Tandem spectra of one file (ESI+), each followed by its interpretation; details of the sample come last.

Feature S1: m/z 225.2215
225.2214 83 C15H29O+ (precursor)
123.1167 55 C9H15+
113.0962 70 C7H13O+
109.1013 75 C8H13+
99.0807 66 C6H11O+
95.0856 100 C7H11+
85.1013 80 C6H13+
81.0701 67 C6H9+
71.0859 95 C5H11+
57.0705 68 C4H9+
Call: Composition C15H29O+; not identified further. Estimated probability 1.00. It comes off at 560 s.

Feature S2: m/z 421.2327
421.2332 100 C18H39NaO7P+ (precursor)
398.9485 1
321.1443 30 C12H27NaO6P+
221.0553 12 C6H15NaO5P+
203.0446 5 C6H13NaO4P+
146.9820 38 C2H5NaO4P+
141.0891 3 C6H14NaO2+
57.0705 1
Call: Ion C18H39NaO7P+, likely [M+Na]+ of C18H39O7P; structure open. Likely class: Organic phosphoric acids and derivatives. Estimated probability 1.00. It comes off at 562 s.
Possible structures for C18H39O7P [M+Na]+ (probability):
  Tri(butoxyethyl)phosphate, CCCCOCCOP(=O)(OCCOCCCC)OCCOCCCC, p=17%
  something else, p=83%

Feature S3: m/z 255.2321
219.2111 97 C16H27+
135.1170 67 C10H15+
109.1015 67 C8H13+
97.1013 70 C7H13+
95.0857 81 C7H11+
83.0858 100 C6H11+
81.0702 80 C6H9+
71.0859 68 C5H11+
69.0703 87 C5H9+
57.0705 97 C4H9+
Call: Composition C16H31O2+; not identified further. Likely class: Fatty Acyls. Estimated probability 1.00. It comes off at 562 s.

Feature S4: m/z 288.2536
271.2273 100 C16H31O3+
253.2163 19 C16H29O2+
235.2062 20 C16H27O+
217.1953 26 C16H25+
215.0834 20
159.0211 19
127.1119 21 C8H15O+
109.1013 21 C8H13+
95.0857 21 C7H11+
57.0704 34 C4H9+
Call: Ion C16H34NO3+, likely [M+NH4]+ of C16H30O3; structure open. Estimated probability 0.93. It comes off at 562 s.

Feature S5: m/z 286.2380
269.2477 38
269.2116 100 C16H29O3+
251.2009 67 C16H27O2+
223.2060 29 C15H27O+
155.1432 30 C10H19O+
137.1326 27 C10H17+
123.1170 29 C9H15+
109.1013 40 C8H13+
95.0857 31 C7H11+
69.0703 25 C5H9+
Call: Ion C16H32NO3+, likely [M+NH4]+ of C16H28O3; structure open. Estimated probability 0.98. It comes off at 564 s.

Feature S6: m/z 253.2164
123.1169 46 C9H15+
109.1014 78 C8H13+
97.1014 33 C7H13+
95.0856 94 C7H11+
83.0858 33 C6H11+
81.0701 100 C6H9+
69.0703 49 C5H9+
69.0339 46 C4H5O+
67.0547 36 C5H7+
57.0705 62 C4H9+
Call: Composition C16H29O2+; not identified further. Likely class: Fatty Acyls. Estimated probability 1.00. It comes off at 566 s.

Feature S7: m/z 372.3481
319.3000 45
111.1169 54 C8H15+
109.1013 49 C8H13+
97.1013 100 C7H13+
95.0856 57 C7H11+
83.0858 84 C6H11+
81.0702 58 C6H9+
71.0859 34 C5H11+
69.0703 74 C5H9+
57.0704 46 C4H9+
Call: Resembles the [M+H]+ spectrum of FA 22:1 amide (m/z 338.3417); the precursor differs by +H2O2. Ion C22H46NO3+, neutral C22H45NO3. The link is tentative. It comes off at 567 s.

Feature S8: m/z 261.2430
111.0442 2
107.0704 78 C4H11O3+
89.0599 100
85.1014 46 C6H13+
71.0859 53 C5H11+
59.0498 5 C3H7O+
57.0705 82 C4H9+
Call: Composition C15H33O3+; not identified further. Likely class: Organooxygen compounds. Estimated probability 1.00. It comes off at 568 s.

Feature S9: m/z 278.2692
261.2433 26 C15H33O3+
231.9327 2
213.9236 12
107.0704 100 C4H11O3+
99.1175 2
89.0599 77
85.1014 21 C6H13+
71.0859 26 C5H11+
63.0446 2
57.0705 42 C4H9+
Call: Ion C15H36NO3+, likely [M+NH4]+ of C15H32O3; structure open. Likely class: Organooxygen compounds. Estimated probability 0.93. It comes off at 568 s.
Possible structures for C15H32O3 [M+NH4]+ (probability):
  2-(2-undecoxyethoxy)ethanol, CCCCCCCCCCCOCCOCCO, p=40%
  2-[2-(9-methyldecoxy)ethoxy]ethanol, CC(C)CCCCCCCCOCCOCCO, p=5%
  something else, p=55%

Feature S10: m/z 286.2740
269.2491 100 C17H33O2+
233.2267 36 C17H29+
149.1328 33 C11H17+
137.1328 36 C10H17+
127.1119 32 C8H15O+
123.1170 70 C9H15+
109.1013 88 C8H13+
95.0857 35 C7H11+
83.0858 28 C6H11+
69.0703 62 C5H9+
Call: Ion C17H36NO2+, likely [M+NH4]+ of C17H32O2; structure open. Estimated probability 0.95. It comes off at 571 s.

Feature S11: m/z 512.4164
327.2019 52 C14H31O8+
283.1761 4 C12H27O7+
239.1487 4 C10H23O6+
217.9571 10
212.9516 4
194.9410 10
177.1124 17 C8H17O4+
133.0861 75 C6H13O3+
89.0599 100 C4H9O2+
87.0443 3
Call: Ion C26H58NO8+, likely [M+NH4]+ of C26H54O8; structure open. Likely class: Organooxygen compounds. Estimated probability 0.95. It comes off at 577 s.
Possible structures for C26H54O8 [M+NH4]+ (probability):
  Dodecylheptaglycol, CCCCCCCCCCCCOCCOCCOCCOCCOCCOCCOCCO, p=30%
  CCCCCCCCCCC(C)OCCOCCOCCOCCOCCOCCOCCO (in silico), p=5%
  something else, p=65%

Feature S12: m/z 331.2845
263.2372 53 C18H31O+
245.2267 63 C18H29+
109.1013 67 C8H13+
97.1013 95 C7H13+
95.0856 94 C7H11+
83.0858 91 C6H11+
81.0701 100 C6H9+
71.0859 73 C5H11+
69.0703 85 C5H9+
57.0704 69 C4H9+
Call: Level 3: related to the [M+CH3OH+H]+ ion of Nephromopsic acid, CCCCCCCCCCCCCC1OC(=O)C(C)C1C(=O)O, with -CO (-27.9949 Da). Likely C18H34O3, observed as [M+CH3OH+H]+. The formula is firmer than the structure. It comes off at 578 s.

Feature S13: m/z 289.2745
113.1332 2
109.1015 2
107.0705 22 C4H11O3+
99.1171 4
95.0857 3
89.0598 25
85.1014 57 C6H13+
71.0859 89 C5H11+
69.0703 2
57.0705 100 C4H9+
Call: Ion C17H37O3+, likely [M+H]+ of C17H36O3; structure open. Likely class: Organooxygen compounds. Estimated probability 0.99. It comes off at 582 s.
Possible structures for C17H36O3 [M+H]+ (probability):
  2-(2-tridecoxyethoxy)ethanol, CCCCCCCCCCCCCOCCOCCO, p=27%
  something else, p=73%

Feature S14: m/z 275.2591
257.2276 3
107.0704 77 C4H11O3+
99.1168 2
89.0599 100
85.1014 41 C6H13+
83.0858 2
71.0859 56 C5H11+
69.0705 2
59.0497 13 C3H7O+
57.0704 74 C4H9+
Call: Composition C16H35O3+; not identified further. Likely class: Organooxygen compounds. Estimated probability 1.00. It comes off at 583 s.

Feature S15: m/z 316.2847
299.2583 100 C18H35O3+
263.2375 17 C18H31O+
111.1170 17 C8H15+
109.1013 20 C8H13+
97.1012 32 C7H13+
95.0856 28 C7H11+
83.0858 32 C6H11+
81.0701 21 C6H9+
69.0702 24 C5H9+
57.0704 26 C4H9+
Call: Level 3: related to the [M+NH4]+ ion of Neodihydroprotolichesterinic acid, CC1C(=O)OC(CCCCCCCCCC(C)(C)C)C1C(=O)O, with -CO (-27.9949 Da). That gives C18H34O3 ([M+NH4]+). Treat the relationship as a lead only. It comes off at 585 s.

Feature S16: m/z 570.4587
371.2281 32 C16H35O9+
327.2013 2
283.1754 3
221.1382 3
177.1124 20 C8H17O4+
133.0861 70 C6H13O3+
107.0704 2
89.0599 100 C4H9O2+
87.0442 4 C4H7O2+
57.0704 2
Call: Ion C29H64NO9+, likely [M+NH4]+ of C29H60O9; structure open. Likely class: Organooxygen compounds. Estimated probability 0.96. It comes off at 588 s.
Possible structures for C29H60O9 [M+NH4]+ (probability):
  CCCCCCCCCCCC(C)OCCOCCOCCOCCOCCOCCOCCOCCO, p=26%
  CCCCCCCCCCCCCOCCOCCOCCOCCOCCOCCOCCOCCO, p=14%
  CCCCCCCCCCC(CC)OCCOCCOCCOCCOCCOCCOCCOCCO (in silico), p=4%
  CCCCCCC(CCCCCC)OCCOCCOCCOCCOCCOCCOCCOCCO (in silico), p=3%
  something else, p=53%

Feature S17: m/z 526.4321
327.2019 45 C14H31O8+
283.1748 3
239.1496 3
221.1389 3
177.1124 16
133.0861 71
89.0599 100
87.0442 3
57.0705 2
Call: Ion C27H60NO8+, likely [M+NH4]+ of C27H56O8; structure open. Likely class: Organooxygen compounds. Estimated probability 0.99. It comes off at 589 s.
Possible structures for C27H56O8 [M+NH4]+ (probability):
  CCCCCCCCCCCCCOCCOCCOCCOCCOCCOCCOCCO, p=19%
  CCCCCCCCCCCC(C)OCCOCCOCCOCCOCCOCCOCCO (in silico), p=10%
  something else, p=71%

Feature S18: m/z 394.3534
195.1229 100 C8H19O5+
177.1124 7
151.0967 7 C6H15O4+
133.0861 41
113.0962 7 C7H13O+
107.0704 7 C4H11O3+
89.0599 77
85.0650 8 C5H9O+
71.0859 3
57.0704 4
Call: Ion C21H48NO5+, likely [M+NH4]+ of C21H44O5; structure open. Likely class: Organooxygen compounds. Estimated probability 0.98. It comes off at 592 s.
Possible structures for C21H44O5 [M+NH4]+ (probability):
  2-[2-[2-(2-tridecoxyethoxy)ethoxy]ethoxy]ethanol, CCCCCCCCCCCCCOCCOCCOCCOCCO, p=13%
  2-[2-[2-(2-tridecan-7-yloxyethoxy)ethoxy]ethoxy]ethanol, CCCCCCC(CCCCCC)OCCOCCOCCOCCO, p=6%
  CCCCCCCCCCCC(C)OCCOCCOCCOCCO (in silico), p=4%
  something else, p=77%

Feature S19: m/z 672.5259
595.9979 3
459.2807 12 C20H43O11+
374.3034 7
221.1388 4 C10H21O5+
177.1123 20 C8H17O4+
133.0860 66 C6H13O3+
107.0702 3
89.0599 100 C4H9O2+
87.0442 9 C4H7O2+
73.0652 3
Call: Ion C34H74NO11+, likely [M+NH4]+ of C34H70O11; structure open. Likely class: Organooxygen compounds. Estimated probability 0.92. It comes off at 599 s.
Possible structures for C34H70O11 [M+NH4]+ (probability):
  CCCCCCCCCCCCCCOCCOCCOCCOCCOCCOCCOCCOCCOCCOCCO, p=28%
  CCCCCCCCCCCCC(C)OCCOCCOCCOCCOCCOCCOCCOCCOCCOCCO (in silico), p=5%
  something else, p=67%

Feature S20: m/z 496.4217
283.1755 66 C12H27O7+
239.1501 5 C10H23O6+
195.1224 3
177.1124 16
133.0861 61
107.0705 2
89.0599 100
71.0860 3
57.0704 3
Call: Ion C26H58NO7+, likely [M+NH4]+ of C26H54O7; structure open. Likely class: Organooxygen compounds. Estimated probability 0.92. It comes off at 603 s.
Possible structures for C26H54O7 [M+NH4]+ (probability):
  3,6,9,12,15,18-Hexaoxadotriacontan-1-ol, CCCCCCCCCCCCCCOCCOCCOCCOCCOCCOCCO, p=30%
  CCCCCCCCCCCCC(C)OCCOCCOCCOCCOCCOCCO (in silico), p=7%
  something else, p=63%

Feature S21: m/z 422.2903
209.1028 10
163.0963 9 C7H15O4+
149.0235 41 C8H5O3+
127.1119 100 C8H15O+
113.0961 16 C7H13O+
109.1013 37 C8H13+
103.0394 5 C4H7O3+
87.0443 7 C4H7O2+
71.0859 19 C5H11+
57.0704 12 C4H9+
Call: Composition C24H40NO5+; not identified further. Estimated probability 0.94. It comes off at 605 s.

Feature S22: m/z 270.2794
270.2795 100 C17H36NO+ (precursor)
158.1543 26 C9H20NO+
109.1012 1
93.0700 1
88.0759 1
81.0700 1 C6H9+
71.0859 17 C5H11+
69.0701 1
60.0449 2 C2H6NO+
57.0705 12 C4H9+
Call: Ion C17H36NO+, likely [M+H]+ of C17H35NO; structure open. Estimated probability 0.97. It comes off at 608 s.
Possible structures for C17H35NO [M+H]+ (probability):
  N,N-bis(2-ethylhexyl)formamide, CCCCC(CC)CN(C=O)CC(CC)CCCC, p=28%
  N,N-dioctylformamide, CCCCCCCCN(C=O)CCCCCCCC, p=6%
  N-octylnonanamide, CCCCCCCCNC(=O)CCCCCCCC, p=4%
  something else, p=62%

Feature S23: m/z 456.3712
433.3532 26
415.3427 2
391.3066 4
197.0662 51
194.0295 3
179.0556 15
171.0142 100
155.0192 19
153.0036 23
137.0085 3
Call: No annotation. It comes off at 608 s.

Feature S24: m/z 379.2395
338.1713 5
250.0866 100 C16H12NO2+
232.0760 78
204.0801 2
189.0063 2
165.0190 2
105.0337 6 C7H5O+
71.0859 10 C5H11+
57.0704 10 C4H9+
Call: [M+NH4]+ of C24H27NO2: Octocrylene, CCCCC(CC)COC(=O)C(C#N)=C(c1ccccc1)c1ccccc1. Likely class: Benzene and substituted derivatives. Estimated probability 0.95. It comes off at 611 s.
Possible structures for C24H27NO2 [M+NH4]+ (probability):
  Octocrylene, CCCCC(CC)COC(=O)C(C#N)=C(c1ccccc1)c1ccccc1, p=95%
  something else, p=5%

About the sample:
Sample origin: Mus musculus
Mass spectrometer: Q Exactive
Preparation in this study: Microflow LC on a Q Exactive.
Study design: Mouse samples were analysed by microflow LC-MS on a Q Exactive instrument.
Method: microflow LC, Q Exactive
Dataset: 07192021 samples QE data
Tags: mouse
